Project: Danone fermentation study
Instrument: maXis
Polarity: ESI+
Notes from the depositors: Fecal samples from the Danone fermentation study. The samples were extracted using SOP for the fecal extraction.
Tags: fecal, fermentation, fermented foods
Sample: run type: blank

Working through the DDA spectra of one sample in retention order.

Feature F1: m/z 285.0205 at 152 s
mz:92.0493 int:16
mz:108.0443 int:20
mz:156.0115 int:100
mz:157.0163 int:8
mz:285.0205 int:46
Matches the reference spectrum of Sulfachloropyridazine. Formula C10H9ClN4O2S, ion [M+H]+, structure Nc1ccc(S(=O)(=O)Nc2ccc(Cl)nn2)cc1. The isomer Sulfaclozine (Nc1ccc(S(=O)(=O)Nc2cncc(Cl)n2)cc1) fits about as well.
Assigned peaks: m/z 285.0205 C10H10ClN4O2S+ (precursor); m/z 156.0115 C6H6NO2S+; m/z 108.0443 C6H6NO+; m/z 92.0493 C6H6N+

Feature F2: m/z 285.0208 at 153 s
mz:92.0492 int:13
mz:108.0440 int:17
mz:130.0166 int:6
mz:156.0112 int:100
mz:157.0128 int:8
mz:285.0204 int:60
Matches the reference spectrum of Sulfachloropyridazine. Formula C10H9ClN4O2S, ion [M+H]+, structure Nc1ccc(S(=O)(=O)Nc2ccc(Cl)nn2)cc1. The isomer Sulfaclozine (Nc1ccc(S(=O)(=O)Nc2cncc(Cl)n2)cc1) fits about as well.
Assigned peaks: m/z 285.0204 C10H10ClN4O2S+ (precursor); m/z 156.0112 C6H6NO2S+; m/z 130.0166 C4H5ClN3+; m/z 108.0440 C6H6NO+; m/z 92.0492 C6H6N+

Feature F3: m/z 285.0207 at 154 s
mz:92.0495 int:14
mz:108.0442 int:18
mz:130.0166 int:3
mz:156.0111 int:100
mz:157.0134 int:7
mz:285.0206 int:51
Best structure, with high confidence: Sulfachloropyridazine, Nc1ccc(S(=O)(=O)Nc2ccc(Cl)nn2)cc1 (C10H9ClN4O2S, [M+H]+). (p = 0.91).
Assigned peaks: m/z 285.0206 C10H10ClN4O2S+ (precursor); m/z 156.0111 C6H6NO2S+; m/z 108.0442 C6H6NO+; m/z 92.0495 C6H6N+
Possible structures for C10H9ClN4O2S [M+H]+ (probability): Sulfachloropyridazine, Nc1ccc(S(=O)(=O)Nc2ccc(Cl)nn2)cc1, p=91%; Sulfaclozine, Nc1ccc(S(=O)(=O)Nc2cncc(Cl)n2)cc1, p=4%; something else, p=5%

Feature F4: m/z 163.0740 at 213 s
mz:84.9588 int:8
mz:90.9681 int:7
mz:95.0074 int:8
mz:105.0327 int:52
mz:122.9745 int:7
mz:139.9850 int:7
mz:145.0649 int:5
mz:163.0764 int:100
The ion is C10H11O2+. (p = 0.92).
Assigned peaks: m/z 163.0764 C10H11O2+ (precursor); m/z 145.0649 C10H9O+; m/z 105.0327 C7H5O+
Possible structures for C10H10O2 [M+H]+ (probability): Allyl benzoate, C=CCOC(=O)c1ccccc1, p=5%; 1-(7-methoxycyclohepta-1,3,4,6-tetraen-1-yl)ethanone, COC1=CC=C=CC=C1C(C)=O, p=4%; Benzoylacetone, CC(=O)CC(=O)c1ccccc1, p=4%; something else, p=87%

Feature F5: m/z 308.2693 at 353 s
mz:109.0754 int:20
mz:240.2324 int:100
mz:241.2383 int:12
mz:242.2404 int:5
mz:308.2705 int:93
Likely formula C18H33N3O ([M+H]+, ion C18H34N3O+). Class: Fatty Acyls. (p = 0.96).
Assigned peaks: m/z 308.2705 C18H34N3O+ (precursor); m/z 240.2324 C15H30NO+; m/z 109.0754 C6H9N2+
Possible structures for C18H33N3O [M+H]+ (probability): CCCCCCCCCCCC(=O)NCCCn1cccn1 (in silico), p=15%; N-(3-imidazol-1-ylpropyl)dodecanamide, CCCCCCCCCCCC(=O)NCCCn1ccnc1, p=3%; something else, p=82%

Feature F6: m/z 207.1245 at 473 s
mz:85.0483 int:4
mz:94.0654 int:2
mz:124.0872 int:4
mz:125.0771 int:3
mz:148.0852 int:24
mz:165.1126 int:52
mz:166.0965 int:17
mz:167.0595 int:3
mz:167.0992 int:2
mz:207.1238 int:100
The ion is C10H15N4O+. (p = 1.00).
Assigned peaks: m/z 207.1238 C10H15N4O+ (precursor); m/z 166.0965 C8H12N3O+; m/z 165.1126 C8H13N4+; m/z 124.0872 C6H10N3+

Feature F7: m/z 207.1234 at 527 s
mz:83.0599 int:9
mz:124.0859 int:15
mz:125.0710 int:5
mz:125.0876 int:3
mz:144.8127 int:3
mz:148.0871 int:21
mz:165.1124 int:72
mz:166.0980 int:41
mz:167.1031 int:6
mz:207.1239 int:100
The ion is C10H15N4O+. (p = 0.95).
Assigned peaks: m/z 207.1239 C10H15N4O+ (precursor); m/z 166.0980 C8H12N3O+; m/z 165.1124 C8H13N4+; m/z 148.0871 C8H10N3+; m/z 125.0710 C6H9N2O+; m/z 124.0859 C6H10N3+; m/z 83.0599 C4H7N2+

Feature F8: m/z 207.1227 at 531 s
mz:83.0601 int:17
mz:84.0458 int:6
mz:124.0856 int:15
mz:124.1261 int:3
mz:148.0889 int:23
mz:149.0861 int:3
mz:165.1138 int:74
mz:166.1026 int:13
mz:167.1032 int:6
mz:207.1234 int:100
Likely formula C10H14N4O ([M+H]+, ion C10H15N4O+). (p = 0.81).
Assigned peaks: m/z 207.1234 C10H15N4O+ (precursor); m/z 165.1138 C8H13N4+; m/z 83.0601 C4H7N2+

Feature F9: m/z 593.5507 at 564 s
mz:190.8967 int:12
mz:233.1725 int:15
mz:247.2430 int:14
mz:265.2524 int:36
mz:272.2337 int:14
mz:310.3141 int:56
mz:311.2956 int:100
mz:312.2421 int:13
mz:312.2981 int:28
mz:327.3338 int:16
The ion is C38H73O4+. Class: Fatty Acyls. (p = 0.95).
Assigned peaks: m/z 311.2956 C20H39O2+; m/z 265.2524 C18H33O+; m/z 247.2430 C18H31+

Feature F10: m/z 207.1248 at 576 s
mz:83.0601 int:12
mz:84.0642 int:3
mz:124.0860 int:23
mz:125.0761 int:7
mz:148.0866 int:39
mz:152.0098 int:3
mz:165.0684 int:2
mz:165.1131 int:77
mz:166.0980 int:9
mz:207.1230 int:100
Likely formula C10H14N4O ([M+H]+, ion C10H15N4O+). (p = 0.80).
Assigned peaks: m/z 207.1230 C10H15N4O+ (precursor); m/z 166.0980 C8H12N3O+; m/z 165.1131 C8H13N4+; m/z 148.0866 C8H10N3+; m/z 124.0860 C6H10N3+; m/z 83.0601 C4H7N2+

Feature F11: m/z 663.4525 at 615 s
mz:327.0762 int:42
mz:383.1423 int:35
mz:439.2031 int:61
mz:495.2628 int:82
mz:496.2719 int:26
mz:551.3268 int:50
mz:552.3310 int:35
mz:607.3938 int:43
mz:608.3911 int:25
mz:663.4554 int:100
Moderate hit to Tris(2,4-di-tert-butylphenyl)phosphate, CC(C)(C)c1ccc(OP(=O)(Oc2ccc(C(C)(C)C)cc2C(C)(C)C)Oc2ccc(C(C)(C)C)cc2C(C)(C)C)c(C(C)(C)C)c1; C42H63O4P as [M+H]+. The formula is firmer than the structure.
Assigned peaks: m/z 663.4554 C42H64O4P+ (precursor); m/z 607.3938 C38H56O4P+; m/z 551.3268 C34H48O4P+; m/z 496.2719 C30H41O4P+•; m/z 495.2628 C30H40O4P+; m/z 439.2031 C26H32O4P+; m/z 383.1423 C22H24O4P+; m/z 327.0762 C18H16O4P+
